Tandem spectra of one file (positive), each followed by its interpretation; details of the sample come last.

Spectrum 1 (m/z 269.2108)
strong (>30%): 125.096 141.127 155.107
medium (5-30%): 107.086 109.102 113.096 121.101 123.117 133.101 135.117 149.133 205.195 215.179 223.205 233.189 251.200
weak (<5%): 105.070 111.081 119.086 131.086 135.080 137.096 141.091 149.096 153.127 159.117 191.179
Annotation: No confident match or formula. Retention 311 s.

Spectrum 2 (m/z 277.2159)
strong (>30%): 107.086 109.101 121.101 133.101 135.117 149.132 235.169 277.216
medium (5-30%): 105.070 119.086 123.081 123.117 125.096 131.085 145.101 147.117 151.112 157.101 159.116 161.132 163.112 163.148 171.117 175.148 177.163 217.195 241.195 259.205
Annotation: [M+H]+ of C18H28O2. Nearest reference: FA 18:4; the fit is partial. Retention 258 s.
Assigned peaks: 277.216: precursor | 259.205: C18H27O+ (H2O lost) | 241.195: C18H25+ (2 H2O lost) | 235.169: C15H23O2+ (C3H6 lost) | 217.195: C16H25+ (C2H4O2 lost) | 175.148: C13H19+ | 163.148: C12H19+ | 163.112: C11H15O+ | 161.132: C12H17+ | 159.116: C12H15+ | 151.112: C10H15O+ | 149.132: C11H17+ | 147.117: C11H15+ | 145.101: C11H13+ | 135.117: C10H15+ | 133.101: C10H13+ | 125.096: C8H13O+ | 123.117: C9H15+ | 119.086: C9H11+ | 109.101: C8H13+ | 107.086: C8H11+ | 105.070: C8H9+

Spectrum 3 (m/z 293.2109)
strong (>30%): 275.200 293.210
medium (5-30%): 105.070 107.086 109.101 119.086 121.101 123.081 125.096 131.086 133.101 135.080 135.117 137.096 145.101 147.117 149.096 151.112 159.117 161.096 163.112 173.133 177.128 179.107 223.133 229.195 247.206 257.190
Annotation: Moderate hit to 8-[3-oxo-2-[(E)-pent-2-enyl]cyclopenten-1-yl]octanoic acid, CCC=CCC1=C(CCCCCCCC(=O)O)CCC1=O; C18H28O3 as [M+H]+. The formula is firmer than the structure. Retention 247 s.
Assigned peaks: 293.210: precursor | 275.200: C18H27O2+ (H2O lost) | 257.190: C18H25O+ (2 H2O lost) | 247.206: C17H27O+ (CH2O2 lost) | 177.128: C12H17O+ | 173.133: C13H17+ | 163.112: C11H15O+ | 159.117: C12H15+ | 151.112: C10H15O+ | 149.096: C10H13O+ | 147.117: C11H15+ | 145.101: C11H13+ | 135.080: C9H11O+ | 133.101: C10H13+ | 131.086: C10H11+ | 123.081: C8H11O+ | 119.086: C9H11+ | 109.101: C8H13+ | 107.086: C8H11+ | 105.070: C8H9+

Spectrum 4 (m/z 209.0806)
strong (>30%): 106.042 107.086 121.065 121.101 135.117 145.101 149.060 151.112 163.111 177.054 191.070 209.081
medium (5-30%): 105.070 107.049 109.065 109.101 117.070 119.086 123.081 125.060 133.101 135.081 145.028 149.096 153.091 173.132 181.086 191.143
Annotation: [M+H-H2O]+ of Genipin (C11H14O5); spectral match. COC(=O)C1=COC(O)C2C(CO)=CCC12. Retention 191 s.
Assigned peaks: 209.081: precursor | 191.070: C11H11O3+ (H2O lost) | 181.086: C10H13O3+ (CO lost) | 177.054: C10H9O3+ (CH4O lost) | 153.091: C9H13O2+ (C2O2 lost) | 149.060: C9H9O2+ (C2H4O2 lost) | 135.081: C9H11O+ (C2H2O3 lost) | 125.060: C7H9O2+ (C4H4O2 lost) | 123.081: C8H11O+ (C3H2O3 lost) | 121.065: C8H9O+ (C3H4O3 lost) | 119.086: C9H11+ (C2H2O4 lost) | 109.101: C8H13+ (C3O4 lost) | 109.065: C7H9O+ | 107.086: C8H11+ | 107.049: C7H7O+ | 106.042: C7H6O+• | 105.070: C8H9+

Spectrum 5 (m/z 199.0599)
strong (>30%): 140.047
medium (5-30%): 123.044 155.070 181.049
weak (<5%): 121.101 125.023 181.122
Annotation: Neutral formula C9H10O5 ([M+H]+); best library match Syringic acid, SMILES c1(OC)cc(C(=O)O)cc(OC)c1O. Retention 176 s.
Assigned peaks: 181.049: C9H9O4+ (H2O lost) | 155.070: C8H11O3+ (CO2 lost) | 140.047: C7H8O3+• | 125.023: C6H5O3+ (C3H6O2 lost) | 123.044: C7H7O2+ (C2H4O3 lost)

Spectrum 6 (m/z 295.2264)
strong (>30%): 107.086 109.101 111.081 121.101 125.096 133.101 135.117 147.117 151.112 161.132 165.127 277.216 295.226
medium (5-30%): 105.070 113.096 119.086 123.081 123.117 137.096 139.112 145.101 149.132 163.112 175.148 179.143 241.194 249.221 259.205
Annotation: [M+H]+ of C18H30O3. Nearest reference: FA 18:3;O; the fit is partial. Class: fatty acid. Retention 226 s.
Assigned peaks: 295.226: precursor | 277.216: C18H29O2+ (H2O lost) | 259.205: C18H27O+ (2 H2O lost) | 249.221: C17H29O+ (CH2O2 lost) | 241.194: C18H25+ (3 H2O lost) | 179.143: C12H19O+ | 175.148: C13H19+ | 165.127: C11H17O+ | 163.112: C11H15O+ | 161.132: C12H17+ | 151.112: C10H15O+ | 149.132: C11H17+ | 147.117: C11H15+ | 145.101: C11H13+ | 139.112: C9H15O+ | 137.096: C9H13O+ | 135.117: C10H15+ | 133.101: C10H13+ | 123.117: C9H15+ | 119.086: C9H11+ | 111.081: C7H11O+ | 109.101: C8H13+ | 107.086: C8H11+ | 105.070: C8H9+

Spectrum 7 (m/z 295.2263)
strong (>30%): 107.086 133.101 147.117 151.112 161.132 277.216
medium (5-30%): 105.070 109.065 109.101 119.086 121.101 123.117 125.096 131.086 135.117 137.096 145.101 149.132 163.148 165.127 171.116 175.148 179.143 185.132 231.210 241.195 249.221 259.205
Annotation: [M+H]+ of C18H30O3. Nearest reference: FA 18:3;O; the fit is partial. Retention 332 s.
Assigned peaks: 277.216: C18H29O2+ (H2O lost) | 259.205: C18H27O+ (2 H2O lost) | 249.221: C17H29O+ (CH2O2 lost) | 241.195: C18H25+ (3 H2O lost) | 231.210: C17H27+ (CH2O2 + H2O lost) | 179.143: C12H19O+ | 175.148: C13H19+ | 165.127: C11H17O+ | 163.148: C12H19+ | 161.132: C12H17+ | 151.112: C10H15O+ | 149.132: C11H17+ | 147.117: C11H15+ | 145.101: C11H13+ | 137.096: C9H13O+ | 135.117: C10H15+ | 133.101: C10H13+ | 131.086: C10H11+ | 123.117: C9H15+ | 119.086: C9H11+ | 109.101: C8H13+ | 107.086: C8H11+ | 105.070: C8H9+

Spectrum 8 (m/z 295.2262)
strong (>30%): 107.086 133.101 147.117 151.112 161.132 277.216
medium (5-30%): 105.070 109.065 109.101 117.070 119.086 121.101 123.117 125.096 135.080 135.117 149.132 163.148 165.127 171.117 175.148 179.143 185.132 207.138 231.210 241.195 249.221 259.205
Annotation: [M+H]+ of C18H30O3. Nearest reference: FA 18:3;O; the fit is partial. Only the carbons, unsaturation and extra oxygens of the chain are known. (fatty acid). Retention 337 s.
Assigned peaks: 277.216: C18H29O2+ (H2O lost) | 259.205: C18H27O+ (2 H2O lost) | 249.221: C17H29O+ (CH2O2 lost) | 241.195: C18H25+ (3 H2O lost) | 231.210: C17H27+ (CH2O2 + H2O lost) | 179.143: C12H19O+ | 175.148: C13H19+ | 165.127: C11H17O+ | 163.148: C12H19+ | 161.132: C12H17+ | 151.112: C10H15O+ | 149.132: C11H17+ | 147.117: C11H15+ | 135.117: C10H15+ | 133.101: C10H13+ | 123.117: C9H15+ | 119.086: C9H11+ | 109.101: C8H13+ | 107.086: C8H11+ | 105.070: C8H9+

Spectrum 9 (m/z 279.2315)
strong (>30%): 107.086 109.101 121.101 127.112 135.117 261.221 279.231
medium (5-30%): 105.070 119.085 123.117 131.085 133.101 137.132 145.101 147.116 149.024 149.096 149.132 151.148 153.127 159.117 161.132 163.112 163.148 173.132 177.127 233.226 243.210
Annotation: Ion C18H31O2+; neutral C18H30O2, RDBE 4; structure open. Retention 270 s.
Assigned peaks: 279.231: precursor | 261.221: C18H29O+ (H2O lost) | 243.210: C18H27+ (2 H2O lost) | 233.226: C17H29+ (CH2O2 lost) | 177.127: C12H17O+ | 163.148: C12H19+ | 163.112: C11H15O+ | 161.132: C12H17+ | 153.127: C10H17O+ | 151.148: C11H19+ | 149.132: C11H17+ | 149.096: C10H13O+ | 147.116: C11H15+ | 145.101: C11H13+ | 137.132: C10H17+ | 135.117: C10H15+ | 133.101: C10H13+ | 131.085: C10H11+ | 127.112: C8H15O+ | 123.117: C9H15+ | 119.085: C9H11+ | 109.101: C8H13+ | 107.086: C8H11+ | 105.070: C8H9+

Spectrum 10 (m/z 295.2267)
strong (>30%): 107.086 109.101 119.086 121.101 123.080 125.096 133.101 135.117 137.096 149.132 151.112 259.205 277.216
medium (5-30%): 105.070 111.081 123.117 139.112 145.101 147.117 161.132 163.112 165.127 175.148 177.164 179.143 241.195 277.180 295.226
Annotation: Level 3: C18H30O3 | [M+H]+ | FA 18:3;O or isomer. Only the carbons, unsaturation and extra oxygens of the chain are known. Retention 258 s.
Assigned peaks: 295.226: precursor | 277.216: C18H29O2+ (H2O lost) | 259.205: C18H27O+ (2 H2O lost) | 241.195: C18H25+ (3 H2O lost) | 179.143: C12H19O+ | 175.148: C13H19+ | 165.127: C11H17O+ | 163.112: C11H15O+ | 161.132: C12H17+ | 151.112: C10H15O+ | 149.132: C11H17+ | 147.117: C11H15+ | 145.101: C11H13+ | 139.112: C9H15O+ | 137.096: C9H13O+ | 135.117: C10H15+ | 133.101: C10H13+ | 123.117: C9H15+ | 119.086: C9H11+ | 111.081: C7H11O+ | 109.101: C8H13+ | 107.086: C8H11+ | 105.070: C8H9+

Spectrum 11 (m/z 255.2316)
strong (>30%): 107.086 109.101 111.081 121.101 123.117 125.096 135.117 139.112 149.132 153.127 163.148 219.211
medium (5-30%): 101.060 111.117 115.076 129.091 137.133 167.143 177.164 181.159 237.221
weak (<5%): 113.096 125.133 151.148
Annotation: [M+H]+ of C16H30O2. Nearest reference: FA 16:1; the fit is partial. Retention 314 s.
Assigned peaks: 181.159: C12H21O+ (C4H10O lost) | 177.164: C13H21+ (C3H10O2 lost) | 167.143: C11H19O+ (C5H12O lost) | 153.127: C10H17O+ | 151.148: C11H19+ | 139.112: C9H15O+ | 137.133: C10H17+ | 135.117: C10H15+ | 129.091: C7H13O2+ | 125.133: C9H17+ | 125.096: C8H13O+ | 123.117: C9H15+ | 115.076: C6H11O2+ | 113.096: C7H13O+ | 111.117: C8H15+ | 111.081: C7H11O+ | 109.101: C8H13+ | 107.086: C8H11+

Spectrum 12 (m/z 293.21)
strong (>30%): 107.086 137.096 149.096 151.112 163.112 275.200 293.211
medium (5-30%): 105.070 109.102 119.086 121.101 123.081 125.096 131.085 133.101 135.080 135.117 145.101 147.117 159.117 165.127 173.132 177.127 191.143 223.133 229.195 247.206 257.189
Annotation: Level 3: C18H28O3 | [M+H]+ | 8-[3-oxo-2-[(E)-pent-2-enyl]cyclopenten-1-yl]octanoic acid or isomer | CCC=CCC1=C(CCCCCCCC(=O)O)CCC1=O. Belongs to Lipids and lipid-like molecules > Fatty Acyls. Retention 260 s.
Assigned peaks: 293.211: precursor | 275.200: C18H27O2+ (H2O lost) | 257.189: C18H25O+ (2 H2O lost) | 247.206: C17H27O+ (CH2O2 lost) | 191.143: C13H19O+ | 177.127: C12H17O+ | 173.132: C13H17+ | 163.112: C11H15O+ | 159.117: C12H15+ | 151.112: C10H15O+ | 149.096: C10H13O+ | 147.117: C11H15+ | 145.101: C11H13+ | 135.080: C9H11O+ | 133.101: C10H13+ | 131.085: C10H11+ | 123.081: C8H11O+ | 119.086: C9H11+ | 109.102: C8H13+ | 107.086: C8H11+ | 105.070: C8H9+

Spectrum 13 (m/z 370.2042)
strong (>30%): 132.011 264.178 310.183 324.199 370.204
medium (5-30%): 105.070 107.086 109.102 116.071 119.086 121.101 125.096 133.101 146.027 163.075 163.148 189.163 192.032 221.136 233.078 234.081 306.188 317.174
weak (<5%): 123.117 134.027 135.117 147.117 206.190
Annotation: Unknown. Retention 256 s.

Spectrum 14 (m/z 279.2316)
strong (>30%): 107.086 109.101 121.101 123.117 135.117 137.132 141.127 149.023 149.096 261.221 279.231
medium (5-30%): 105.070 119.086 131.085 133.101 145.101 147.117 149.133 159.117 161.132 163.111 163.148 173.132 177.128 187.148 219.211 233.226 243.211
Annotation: [M+H]+ of C18H30O2. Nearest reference: FA 18:3; the fit is partial. Retention 276 s.
Assigned peaks: 279.231: precursor | 261.221: C18H29O+ (H2O lost) | 243.211: C18H27+ (2 H2O lost) | 233.226: C17H29+ (CH2O2 lost) | 219.211: C16H27+ (C2H4O2 lost) | 177.128: C12H17O+ | 163.148: C12H19+ | 163.111: C11H15O+ | 161.132: C12H17+ | 149.133: C11H17+ | 149.096: C10H13O+ | 147.117: C11H15+ | 145.101: C11H13+ | 137.132: C10H17+ | 135.117: C10H15+ | 133.101: C10H13+ | 131.085: C10H11+ | 123.117: C9H15+ | 119.086: C9H11+ | 109.101: C8H13+ | 107.086: C8H11+ | 105.070: C8H9+

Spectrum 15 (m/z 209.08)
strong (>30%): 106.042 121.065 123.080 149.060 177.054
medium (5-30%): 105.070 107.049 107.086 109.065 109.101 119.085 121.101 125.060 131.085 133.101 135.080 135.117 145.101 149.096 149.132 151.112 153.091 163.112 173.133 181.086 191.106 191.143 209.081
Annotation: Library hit: Genipin; C11H14O5; [M+H-H2O]+; COC(=O)C1=COC(O)C2C(CO)=CCC12. (Lipids and lipid-like molecules > Prenol lipids). Retention 200 s.
Assigned peaks: 209.081: precursor | 181.086: C10H13O3+ (CO lost) | 177.054: C10H9O3+ (CH4O lost) | 153.091: C9H13O2+ (C2O2 lost) | 149.060: C9H9O2+ (C2H4O2 lost) | 135.080: C9H11O+ (C2H2O3 lost) | 131.085: C10H11+ (CH2O4 lost) | 125.060: C7H9O2+ (C4H4O2 lost) | 123.080: C8H11O+ (C3H2O3 lost) | 121.065: C8H9O+ (C3H4O3 lost) | 119.085: C9H11+ (C2H2O4 lost) | 109.101: C8H13+ (C3O4 lost) | 109.065: C7H9O+ | 107.086: C8H11+ | 107.049: C7H7O+ | 106.042: C7H6O+• | 105.070: C8H9+

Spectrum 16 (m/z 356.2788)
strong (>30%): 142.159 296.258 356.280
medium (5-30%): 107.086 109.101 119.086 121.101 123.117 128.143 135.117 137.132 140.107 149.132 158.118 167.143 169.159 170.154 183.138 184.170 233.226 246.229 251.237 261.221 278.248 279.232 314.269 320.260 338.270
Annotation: Tentative: 8-hydroxy-8-(3-octyloxiran-2-yl)octanoic acid (C18H34O4, [M+CH3CN+H]+), CCCCCCCCC1OC1C(O)CCCCCCC(=O)O, or a close isomer. Shorthand FA 18:1;O2. Compound class: Hydroxy acids and derivatives. Retention 306 s.
Assigned peaks: 356.280: precursor | 338.270: C20H36NO3+ (H2O lost) | 314.269: C18H36NO3+ (C2H2O lost) | 296.258: C18H34NO2+ (C2H4O2 lost) | 279.232: C18H31O2+ (C2H7NO2 lost) | 278.248: C18H32NO+ (C2H6O3 lost) | 261.221: C18H29O+ (C2H9NO3 lost) | 251.237: C17H31O+ | 233.226: C17H29+ | 184.170: C11H22NO+ | 183.138: C11H19O2+ | 169.159: C11H21O+ | 167.143: C11H19O+ | 158.118: C8H16NO2+ | 149.132: C11H17+ | 142.159: C9H20N+ | 140.107: C8H14NO+ | 137.132: C10H17+ | 135.117: C10H15+ | 123.117: C9H15+ | 109.101: C8H13+ | 107.086: C8H11+

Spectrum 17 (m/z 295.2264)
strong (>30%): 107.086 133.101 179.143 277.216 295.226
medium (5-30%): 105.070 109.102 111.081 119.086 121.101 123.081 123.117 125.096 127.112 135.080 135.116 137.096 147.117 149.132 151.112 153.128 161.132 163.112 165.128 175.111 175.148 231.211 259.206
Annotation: [M+H]+ of C18H30O3. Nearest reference: FA 18:3;O; the fit is partial. Belongs to fatty acid. Retention 290 s.
Assigned peaks: 295.226: precursor | 277.216: C18H29O2+ (H2O lost) | 259.206: C18H27O+ (2 H2O lost) | 231.211: C17H27+ (CH2O2 + H2O lost) | 179.143: C12H19O+ | 175.148: C13H19+ | 165.128: C11H17O+ | 163.112: C11H15O+ | 161.132: C12H17+ | 151.112: C10H15O+ | 149.132: C11H17+ | 147.117: C11H15+ | 137.096: C9H13O+ | 135.116: C10H15+ | 133.101: C10H13+ | 123.117: C9H15+ | 119.086: C9H11+ | 111.081: C7H11O+ | 109.102: C8H13+ | 107.086: C8H11+ | 105.070: C8H9+

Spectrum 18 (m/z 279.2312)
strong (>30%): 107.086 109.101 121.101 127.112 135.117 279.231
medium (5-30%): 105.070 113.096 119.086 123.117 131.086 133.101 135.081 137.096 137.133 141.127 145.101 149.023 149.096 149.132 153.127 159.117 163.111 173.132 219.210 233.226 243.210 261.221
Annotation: Best formula C18H30O2 as [M+H]+; not identified further. Retention 288 s.
Assigned peaks: 279.231: precursor | 261.221: C18H29O+ (H2O lost) | 243.210: C18H27+ (2 H2O lost) | 233.226: C17H29+ (CH2O2 lost) | 219.210: C16H27+ (C2H4O2 lost) | 163.111: C11H15O+ | 153.127: C10H17O+ | 149.132: C11H17+ | 149.096: C10H13O+ | 145.101: C11H13+ | 141.127: C9H17O+ | 137.133: C10H17+ | 137.096: C9H13O+ | 135.117: C10H15+ | 135.081: C9H11O+ | 133.101: C10H13+ | 131.086: C10H11+ | 127.112: C8H15O+ | 123.117: C9H15+ | 119.086: C9H11+ | 113.096: C7H13O+ | 109.101: C8H13+ | 107.086: C8H11+ | 105.070: C8H9+

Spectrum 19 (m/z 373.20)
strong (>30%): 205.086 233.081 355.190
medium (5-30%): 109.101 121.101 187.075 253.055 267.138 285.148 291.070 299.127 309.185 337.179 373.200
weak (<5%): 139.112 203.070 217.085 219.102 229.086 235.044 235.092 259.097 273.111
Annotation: Not annotated. Retention 240 s.

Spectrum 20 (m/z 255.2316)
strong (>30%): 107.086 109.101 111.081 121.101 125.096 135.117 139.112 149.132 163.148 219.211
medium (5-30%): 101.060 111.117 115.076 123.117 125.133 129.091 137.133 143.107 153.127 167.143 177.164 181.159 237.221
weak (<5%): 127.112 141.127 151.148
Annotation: [M+H]+ of C16H30O2. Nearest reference: FA 16:1; the fit is partial. Compound class: fatty acid. Retention 308 s.
Assigned peaks: 181.159: C12H21O+ (C4H10O lost) | 177.164: C13H21+ (C3H10O2 lost) | 167.143: C11H19O+ (C5H12O lost) | 153.127: C10H17O+ | 151.148: C11H19+ | 143.107: C8H15O2+ | 141.127: C9H17O+ | 139.112: C9H15O+ | 137.133: C10H17+ | 135.117: C10H15+ | 129.091: C7H13O2+ | 127.112: C8H15O+ | 125.133: C9H17+ | 125.096: C8H13O+ | 123.117: C9H15+ | 115.076: C6H11O2+ | 111.117: C8H15+ | 111.081: C7H11O+ | 109.101: C8H13+ | 107.086: C8H11+

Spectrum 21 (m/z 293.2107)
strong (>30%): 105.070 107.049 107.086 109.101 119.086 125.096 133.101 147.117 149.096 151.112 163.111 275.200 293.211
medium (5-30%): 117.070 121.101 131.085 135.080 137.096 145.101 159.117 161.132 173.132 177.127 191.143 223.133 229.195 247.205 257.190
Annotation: [M+H]+ of C18H28O3. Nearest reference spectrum 8-[3-oxo-2-[(E)-pent-2-enyl]cyclopenten-1-yl]octanoic acid, CCC=CCC1=C(CCCCCCCC(=O)O)CCC1=O; the fit is partial, so an isomer is as likely. (Lipids and lipid-like molecules > Fatty Acyls). Retention 266 s.
Assigned peaks: 293.211: precursor | 275.200: C18H27O2+ (H2O lost) | 257.190: C18H25O+ (2 H2O lost) | 247.205: C17H27O+ (CH2O2 lost) | 191.143: C13H19O+ | 177.127: C12H17O+ | 173.132: C13H17+ | 163.111: C11H15O+ | 161.132: C12H17+ | 159.117: C12H15+ | 151.112: C10H15O+ | 149.096: C10H13O+ | 147.117: C11H15+ | 145.101: C11H13+ | 135.080: C9H11O+ | 133.101: C10H13+ | 131.085: C10H11+ | 119.086: C9H11+ | 117.070: C9H9+ | 109.101: C8H13+ | 107.086: C8H11+ | 105.070: C8H9+

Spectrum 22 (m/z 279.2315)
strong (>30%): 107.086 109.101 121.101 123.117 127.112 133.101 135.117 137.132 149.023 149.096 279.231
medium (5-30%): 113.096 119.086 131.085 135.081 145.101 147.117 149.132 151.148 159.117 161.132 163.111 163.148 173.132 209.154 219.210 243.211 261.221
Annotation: Tentative: FA 18:3 (C18H30O2, [M+H]+). Belongs to fatty acid. Retention 282 s.
Assigned peaks: 279.231: precursor | 261.221: C18H29O+ (H2O lost) | 243.211: C18H27+ (2 H2O lost) | 219.210: C16H27+ (C2H4O2 lost) | 209.154: C13H21O2+ (C5H10 lost) | 163.148: C12H19+ | 163.111: C11H15O+ | 161.132: C12H17+ | 151.148: C11H19+ | 149.132: C11H17+ | 149.096: C10H13O+ | 147.117: C11H15+ | 145.101: C11H13+ | 137.132: C10H17+ | 135.117: C10H15+ | 135.081: C9H11O+ | 133.101: C10H13+ | 131.085: C10H11+ | 123.117: C9H15+ | 119.086: C9H11+ | 109.101: C8H13+ | 107.086: C8H11+

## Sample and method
Listed for the study as a whole: Homo sapiens, Felis catus
Mass spectrometer: qExactive
Method: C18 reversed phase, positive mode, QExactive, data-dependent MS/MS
Extract: 70% methanol swab extract
Data set: Fermentation Festival Samples GNPS
